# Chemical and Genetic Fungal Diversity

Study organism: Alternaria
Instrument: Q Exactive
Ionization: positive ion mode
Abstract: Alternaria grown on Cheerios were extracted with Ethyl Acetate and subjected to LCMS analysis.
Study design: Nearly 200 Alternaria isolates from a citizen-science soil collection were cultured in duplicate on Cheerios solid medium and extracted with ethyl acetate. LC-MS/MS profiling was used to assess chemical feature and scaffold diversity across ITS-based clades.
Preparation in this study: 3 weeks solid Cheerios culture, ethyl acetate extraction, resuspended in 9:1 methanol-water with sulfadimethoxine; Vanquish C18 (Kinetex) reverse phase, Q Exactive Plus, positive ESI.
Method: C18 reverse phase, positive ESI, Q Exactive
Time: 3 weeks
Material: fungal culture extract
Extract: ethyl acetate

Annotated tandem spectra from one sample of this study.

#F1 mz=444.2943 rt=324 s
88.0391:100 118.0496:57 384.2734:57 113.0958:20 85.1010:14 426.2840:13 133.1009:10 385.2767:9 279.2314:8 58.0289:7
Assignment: Ion C23H42NO7+, likely [M+H]+ of C23H41NO7; structure open.
Fragment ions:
- 58.0289 = C2H4NO+
- 85.1010 = C6H13+
- 88.0391 = C3H6NO2+
- 113.0958 = C7H13O+
- 118.0496 = C4H8NO3+
- 133.1009 = C10H13+
- 279.2314 = C18H31O2+
- 384.2734 = C21H38NO5+
- 426.2840 = C23H40NO6+

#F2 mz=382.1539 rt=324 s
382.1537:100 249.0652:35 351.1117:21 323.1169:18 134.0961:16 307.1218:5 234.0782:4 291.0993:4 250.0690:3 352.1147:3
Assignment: Formula C24H19N3O2, ion [M+H]+. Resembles Benzomalvin-A (CN1C(=O)c2ccccc2-n2c(nc3ccccc3c2=O)C1Cc1ccccc1) but not peak for peak; possibly an isomer. Compound class: Organoheterocyclic compounds > Pyrimidodiazepines.
Fragment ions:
- 134.0961 = C9H12N+
- 234.0782 = C15H10N2O+•
- 249.0652 = C15H9N2O2+
- 291.0993 = C17H13N3O2+•
- 307.1218 = C22H15N2+
- 323.1169 = C22H15N2O+
- 351.1117 = C23H15N2O2+
- 382.1537 = precursor

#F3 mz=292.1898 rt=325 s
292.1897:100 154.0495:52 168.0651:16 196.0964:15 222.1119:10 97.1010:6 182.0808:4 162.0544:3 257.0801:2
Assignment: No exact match. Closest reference: 2-hydroxy-6,6a,8,10-tetramethyl-6,7,8,9,10,10a-hexahydroisochromeno[4,3-c]pyridin-1-one, CC1CC(C)C2c3c(ccn(O)c3=O)OC(C)C2(C)C1 ([M+H]+ 278.1751), shifted by +14.0157 (+CH2). Ion C17H26NO3+, neutral C17H25NO3. Suggests one more CH2 (methylated form or homolog). The scaffold is a hypothesis.
Fragment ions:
- 154.0495 = C7H8NO3+
- 162.0544 = C9H8NO2+
- 168.0651 = C8H10NO3+
- 182.0808 = C9H12NO3+
- 196.0964 = C10H14NO3+
- 222.1119 = C12H16NO3+
- 292.1897 = precursor

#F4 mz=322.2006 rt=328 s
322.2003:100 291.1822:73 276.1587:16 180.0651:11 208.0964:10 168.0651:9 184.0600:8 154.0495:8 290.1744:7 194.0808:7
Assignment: Ion C18H28NO4+, likely [M+H]+ of C18H27NO4; structure open.
Fragment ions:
- 154.0495 = C7H8NO3+
- 168.0651 = C8H10NO3+
- 180.0651 = C9H10NO3+
- 184.0600 = C8H10NO4+
- 194.0808 = C10H12NO3+
- 208.0964 = C11H14NO3+
- 276.1587 = C16H22NO3+
- 290.1744 = C17H24NO3+
- 291.1822 = C17H25NO3+•
- 322.2003 = precursor

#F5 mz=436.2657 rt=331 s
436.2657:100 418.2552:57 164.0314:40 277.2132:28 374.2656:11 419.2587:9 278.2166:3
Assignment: Ion C22H39NNaO6+, likely [M+Na]+ of C22H39NO6; structure open. Class: Carboxylic acids and derivatives.
Structure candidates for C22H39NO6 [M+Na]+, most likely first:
- CCCCCCC(O)CCCCCCC=CC(O)C1OC(=O)C(NC(C)=O)C1O (0.50)
- none of these (0.50)
Fragment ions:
- 164.0314 = C6H7NNaO3+
- 277.2132 = C16H30NaO2+
- 374.2656 = C21H37NNaO3+
- 418.2552 = C22H37NNaO5+
- 436.2657 = precursor

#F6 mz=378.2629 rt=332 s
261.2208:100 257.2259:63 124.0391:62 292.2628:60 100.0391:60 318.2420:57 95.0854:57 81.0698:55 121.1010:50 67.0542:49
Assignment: Ion formula C22H36NO4+; adduct and structure open.
Fragment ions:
- 67.0542 = C5H7+
- 81.0698 = C6H9+
- 95.0854 = C7H11+
- 100.0391 = C4H6NO2+
- 121.1010 = C9H13+
- 124.0391 = C6H6NO2+
- 257.2259 = C19H29+
- 261.2208 = C18H29O+
- 292.2628 = C19H34NO+
- 318.2420 = C20H32NO2+

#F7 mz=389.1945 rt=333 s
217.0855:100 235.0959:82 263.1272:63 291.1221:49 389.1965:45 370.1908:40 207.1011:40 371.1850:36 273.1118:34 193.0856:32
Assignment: Ion formula C22H29O6+; adduct and structure open.
Fragment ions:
- 193.0856 = C11H13O3+
- 207.1011 = C12H15O3+
- 217.0855 = C13H13O3+
- 235.0959 = C13H15O4+
- 263.1272 = C15H19O4+
- 273.1118 = C16H17O4+
- 291.1221 = C16H19O5+
- 371.1850 = C22H27O5+
- 389.1965 = precursor

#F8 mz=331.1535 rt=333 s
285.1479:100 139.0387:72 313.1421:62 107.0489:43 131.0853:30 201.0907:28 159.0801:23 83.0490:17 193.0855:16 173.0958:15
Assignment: Ion formula C19H23O5+; adduct and structure open.
Fragment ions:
- 83.0490 = C5H7O+
- 107.0489 = C7H7O+
- 131.0853 = C10H11+
- 139.0387 = C7H7O3+
- 159.0801 = C11H11O+
- 173.0958 = C12H13O+
- 193.0855 = C11H13O3+
- 201.0907 = C13H13O2+
- 285.1479 = C18H21O3+
- 313.1421 = C19H21O4+

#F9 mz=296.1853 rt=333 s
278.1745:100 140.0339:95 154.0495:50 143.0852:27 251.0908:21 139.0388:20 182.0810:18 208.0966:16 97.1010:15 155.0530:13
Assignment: Ion formula C16H26NO4+; adduct and structure open.
Fragment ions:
- 97.1010 = C7H13+
- 139.0388 = C7H7O3+
- 140.0339 = C6H6NO3+
- 143.0852 = C11H11+
- 154.0495 = C7H8NO3+
- 182.0810 = C9H12NO3+
- 208.0966 = C11H14NO3+
- 278.1745 = C16H24NO3+

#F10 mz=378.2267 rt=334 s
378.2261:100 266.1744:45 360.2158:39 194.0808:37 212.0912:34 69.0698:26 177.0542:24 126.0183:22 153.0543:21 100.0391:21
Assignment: Ion C21H32NO5+, likely [M+H]+ of C21H31NO5; structure open.
Fragment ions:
- 69.0698 = C5H9+
- 100.0391 = C4H6NO2+
- 126.0183 = C5H4NO3+
- 153.0543 = C8H9O3+
- 177.0542 = C10H9O3+
- 194.0808 = C10H12NO3+
- 212.0912 = C10H14NO4+
- 266.1744 = C15H24NO3+
- 360.2158 = C21H30NO4+
- 378.2261 = precursor

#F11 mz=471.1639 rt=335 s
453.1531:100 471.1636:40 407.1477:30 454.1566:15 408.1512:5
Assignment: Tentative composition C25H27O9+.
Fragment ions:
- 407.1477 = C24H23O6+
- 453.1531 = C25H25O8+
- 471.1636 = precursor

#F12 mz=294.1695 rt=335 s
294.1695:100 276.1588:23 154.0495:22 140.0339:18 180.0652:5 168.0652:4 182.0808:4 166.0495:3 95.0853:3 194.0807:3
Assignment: Ion formula C16H24NO4+; adduct and structure open.
Fragment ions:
- 95.0853 = C7H11+
- 140.0339 = C6H6NO3+
- 154.0495 = C7H8NO3+
- 166.0495 = C8H8NO3+
- 168.0652 = C8H10NO3+
- 180.0652 = C9H10NO3+
- 182.0808 = C9H12NO3+
- 194.0807 = C10H12NO3+
- 276.1588 = C16H22NO3+
- 294.1695 = precursor

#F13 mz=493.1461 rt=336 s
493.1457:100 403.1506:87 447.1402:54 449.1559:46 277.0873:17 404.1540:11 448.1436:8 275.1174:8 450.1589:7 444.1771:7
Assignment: Ion C25H26NaO9+, likely [M+Na]+ of C25H26O9; structure open.
Fragment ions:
- 403.1506 = C23H24NaO5+
- 447.1402 = C24H24NaO7+
- 449.1559 = C24H26NaO7+
- 493.1457 = precursor

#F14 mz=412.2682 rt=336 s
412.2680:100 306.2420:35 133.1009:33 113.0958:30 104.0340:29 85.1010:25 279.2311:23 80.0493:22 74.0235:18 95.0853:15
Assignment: Ion formula C22H38NO6+; adduct and structure open.
Fragment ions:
- 74.0235 = C2H4NO2+
- 80.0493 = C5H6N+
- 85.1010 = C6H13+
- 95.0853 = C7H11+
- 104.0340 = C3H6NO3+
- 113.0958 = C7H13O+
- 133.1009 = C10H13+
- 279.2311 = C18H31O2+
- 306.2420 = C19H32NO2+
- 412.2680 = precursor

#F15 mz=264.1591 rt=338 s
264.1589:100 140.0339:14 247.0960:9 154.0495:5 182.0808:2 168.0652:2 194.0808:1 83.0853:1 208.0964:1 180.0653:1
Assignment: Ion formula C15H22NO3+; adduct and structure open. May be an in-source fragment.
Fragment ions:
- 83.0853 = C6H11+
- 140.0339 = C6H6NO3+
- 154.0495 = C7H8NO3+
- 168.0652 = C8H10NO3+
- 180.0653 = C9H10NO3+
- 182.0808 = C9H12NO3+
- 194.0808 = C10H12NO3+
- 208.0964 = C11H14NO3+
- 264.1589 = precursor

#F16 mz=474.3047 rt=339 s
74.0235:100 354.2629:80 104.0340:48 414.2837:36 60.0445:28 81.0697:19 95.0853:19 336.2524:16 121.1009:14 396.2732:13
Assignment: Ion formula C24H44NO8+; adduct and structure open.
Fragment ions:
- 60.0445 = C2H6NO+
- 74.0235 = C2H4NO2+
- 81.0697 = C6H9+
- 95.0853 = C7H11+
- 104.0340 = C3H6NO3+
- 121.1009 = C9H13+
- 336.2524 = C20H34NO3+
- 354.2629 = C20H36NO4+
- 396.2732 = C22H38NO5+
- 414.2837 = C22H40NO6+

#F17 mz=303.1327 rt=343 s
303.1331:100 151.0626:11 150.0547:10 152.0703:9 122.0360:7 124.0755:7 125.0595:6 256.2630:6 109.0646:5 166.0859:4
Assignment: Ion formula C16H19N2O4+; adduct and structure open.
Fragment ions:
- 109.0646 = C7H9O+
- 122.0360 = C7H6O2+•
- 124.0755 = C7H10NO+
- 125.0595 = C7H9O2+
- 150.0547 = C8H8NO2+
- 151.0626 = C8H9NO2+•
- 152.0703 = C8H10NO2+
- 166.0859 = C9H12NO2+
- 303.1331 = precursor

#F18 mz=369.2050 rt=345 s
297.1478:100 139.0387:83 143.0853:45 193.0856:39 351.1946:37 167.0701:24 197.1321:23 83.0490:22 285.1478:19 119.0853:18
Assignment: Ion formula C23H29O4+; adduct and structure open.
Fragment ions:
- 83.0490 = C5H7O+
- 119.0853 = C9H11+
- 139.0387 = C7H7O3+
- 143.0853 = C11H11+
- 167.0701 = C9H11O3+
- 193.0856 = C11H13O3+
- 197.1321 = C15H17+
- 285.1478 = C18H21O3+
- 297.1478 = C19H21O3+
- 351.1946 = C23H27O3+

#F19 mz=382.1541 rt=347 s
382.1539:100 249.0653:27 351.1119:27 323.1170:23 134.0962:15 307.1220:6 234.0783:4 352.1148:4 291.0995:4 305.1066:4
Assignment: [M+H]+ of C24H19N3O2. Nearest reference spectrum Benzomalvin-A, CN1C(=O)c2ccccc2-n2c(nc3ccccc3c2=O)C1Cc1ccccc1; the fit is partial, so an isomer is as likely. (Pyrimidodiazepines).
Fragment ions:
- 134.0962 = C9H12N+
- 234.0783 = C15H10N2O+•
- 249.0653 = C15H9N2O2+
- 291.0995 = C17H13N3O2+•
- 305.1066 = C22H13N2+
- 307.1220 = C22H15N2+
- 323.1170 = C22H15N2O+
- 351.1119 = C23H15N2O2+
- 382.1539 = precursor

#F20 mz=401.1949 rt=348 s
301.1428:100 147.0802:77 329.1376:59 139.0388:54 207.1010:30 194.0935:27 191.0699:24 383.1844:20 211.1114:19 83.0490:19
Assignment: Ion formula C23H29O6+; adduct and structure open.
Fragment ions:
- 83.0490 = C5H7O+
- 139.0388 = C7H7O3+
- 147.0802 = C10H11O+
- 191.0699 = C11H11O3+
- 194.0935 = C11H14O3+•
- 207.1010 = C12H15O3+
- 211.1114 = C15H15O+
- 301.1428 = C18H21O4+
- 329.1376 = C19H21O5+
- 383.1844 = C23H27O5+

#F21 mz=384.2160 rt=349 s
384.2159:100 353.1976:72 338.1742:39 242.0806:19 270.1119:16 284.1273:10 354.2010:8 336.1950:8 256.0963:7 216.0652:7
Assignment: Ion C23H30NO4+, likely [M+H]+ of C23H29NO4; structure open.
Fragment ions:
- 216.0652 = C12H10NO3+
- 242.0806 = C14H12NO3+
- 256.0963 = C15H14NO3+
- 270.1119 = C16H16NO3+
- 284.1273 = C17H18NO3+
- 336.1950 = C22H26NO2+
- 338.1742 = C21H24NO3+
- 353.1976 = C22H27NO3+•
- 384.2159 = precursor

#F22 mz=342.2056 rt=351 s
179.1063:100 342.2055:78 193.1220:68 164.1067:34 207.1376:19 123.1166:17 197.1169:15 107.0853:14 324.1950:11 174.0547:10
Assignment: Ion formula C21H28NO3+; adduct and structure open.
Fragment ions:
- 107.0853 = C8H11+
- 123.1166 = C9H15+
- 164.1067 = C10H14NO+
- 174.0547 = C10H8NO2+
- 179.1063 = C11H15O2+
- 193.1220 = C12H17O2+
- 197.1169 = C11H17O3+
- 207.1376 = C13H19O2+
- 324.1950 = C21H26NO2+
- 342.2055 = precursor

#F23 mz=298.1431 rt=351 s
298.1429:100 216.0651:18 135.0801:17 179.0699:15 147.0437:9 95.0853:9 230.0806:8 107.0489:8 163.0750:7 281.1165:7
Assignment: Ion formula C18H20NO3+; adduct and structure open. May be an in-source fragment.
Fragment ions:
- 95.0853 = C7H11+
- 107.0489 = C7H7O+
- 135.0801 = C9H11O+
- 147.0437 = C9H7O2+
- 163.0750 = C10H11O2+
- 179.0699 = C10H11O3+
- 216.0651 = C12H10NO3+
- 230.0806 = C13H12NO3+
- 281.1165 = C18H17O3+
- 298.1429 = precursor

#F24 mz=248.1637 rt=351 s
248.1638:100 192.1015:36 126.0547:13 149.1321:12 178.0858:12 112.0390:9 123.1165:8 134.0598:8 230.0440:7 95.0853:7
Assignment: Ion formula C15H22NO2+; adduct and structure open.
Fragment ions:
- 95.0853 = C7H11+
- 112.0390 = C5H6NO2+
- 123.1165 = C9H15+
- 126.0547 = C6H8NO2+
- 134.0598 = C8H8NO+
- 149.1321 = C11H17+
- 178.0858 = C10H12NO2+
- 192.1015 = C11H14NO2+
- 248.1638 = precursor

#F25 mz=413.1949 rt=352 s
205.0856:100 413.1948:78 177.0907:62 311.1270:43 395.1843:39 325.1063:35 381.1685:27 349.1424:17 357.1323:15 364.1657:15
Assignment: Ion formula C24H29O6+; adduct and structure open.
Fragment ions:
- 177.0907 = C11H13O2+
- 205.0856 = C12H13O3+
- 311.1270 = C19H19O4+
- 325.1063 = C19H17O5+
- 349.1424 = C22H21O4+
- 357.1323 = C20H21O6+
- 364.1657 = C23H24O4+•
- 381.1685 = C23H25O5+
- 395.1843 = C24H27O5+
- 413.1948 = precursor

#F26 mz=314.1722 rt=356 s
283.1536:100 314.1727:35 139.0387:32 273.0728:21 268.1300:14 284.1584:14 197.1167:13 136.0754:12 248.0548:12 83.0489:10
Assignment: Ion C17H25NNaO3+, likely [M+Na]+ of C17H25NO3; structure open.
Structure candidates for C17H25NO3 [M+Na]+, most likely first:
- Chromenopyridin A, COn1ccc2c(c1=O)C1C(C)CC(C)CC1(C)C(C)O2 (0.09)
- CON1C=CC23CC(C)CCC2OC2=C3C(CC(O)C2)C1 (0.09)
- none of these (0.82)
Fragment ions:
- 83.0489 = C5H7O+
- 136.0754 = C8H10NO+
- 139.0387 = C7H7O3+
- 197.1167 = C11H17O3+
- 268.1300 = C15H19NNaO2+
- 283.1536 = C16H22NNaO2+•
- 314.1727 = precursor

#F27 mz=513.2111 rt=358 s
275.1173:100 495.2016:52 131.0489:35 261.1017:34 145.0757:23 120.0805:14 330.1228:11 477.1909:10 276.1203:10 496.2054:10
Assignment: Ion C29H29N4O5+, likely [M+H]+ of C29H28N4O5; structure open. Class: Carboxylic acids and derivatives.
Fragment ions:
- 120.0805 = C8H10N+
- 131.0489 = C9H7O+
- 145.0757 = C9H9N2+
- 261.1017 = C17H13N2O+
- 275.1173 = C18H15N2O+
- 330.1228 = C20H16N3O2+
- 477.1909 = C29H25N4O3+
- 495.2016 = C29H27N4O4+

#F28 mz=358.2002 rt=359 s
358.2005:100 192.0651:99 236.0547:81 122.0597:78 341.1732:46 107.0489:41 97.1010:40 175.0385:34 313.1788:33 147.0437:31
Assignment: Ion formula C21H28NO4+; adduct and structure open.
Fragment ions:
- 97.1010 = C7H13+
- 107.0489 = C7H7O+
- 122.0597 = C7H8NO+
- 147.0437 = C9H7O2+
- 175.0385 = C10H7O3+
- 192.0651 = C10H10NO3+
- 313.1788 = C20H25O3+
- 341.1732 = C21H25O4+
- 358.2005 = precursor

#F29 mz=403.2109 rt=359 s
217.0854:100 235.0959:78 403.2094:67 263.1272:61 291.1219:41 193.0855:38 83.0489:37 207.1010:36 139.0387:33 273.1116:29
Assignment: Ion formula C23H31O6+; adduct and structure open.
Fragment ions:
- 83.0489 = C5H7O+
- 139.0387 = C7H7O3+
- 193.0855 = C11H13O3+
- 207.1010 = C12H15O3+
- 217.0854 = C13H13O3+
- 235.0959 = C13H15O4+
- 263.1272 = C15H19O4+
- 273.1116 = C16H17O4+
- 291.1219 = C16H19O5+
- 403.2094 = precursor

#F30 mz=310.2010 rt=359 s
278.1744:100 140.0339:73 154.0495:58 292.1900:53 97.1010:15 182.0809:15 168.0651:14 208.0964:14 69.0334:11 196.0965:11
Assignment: Ion formula C17H28NO4+; adduct and structure open.
Fragment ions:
- 69.0334 = C4H5O+
- 97.1010 = C7H13+
- 140.0339 = C6H6NO3+
- 154.0495 = C7H8NO3+
- 168.0651 = C8H10NO3+
- 182.0809 = C9H12NO3+
- 196.0965 = C10H14NO3+
- 208.0964 = C11H14NO3+
- 278.1744 = C16H24NO3+
- 292.1900 = C17H26NO3+
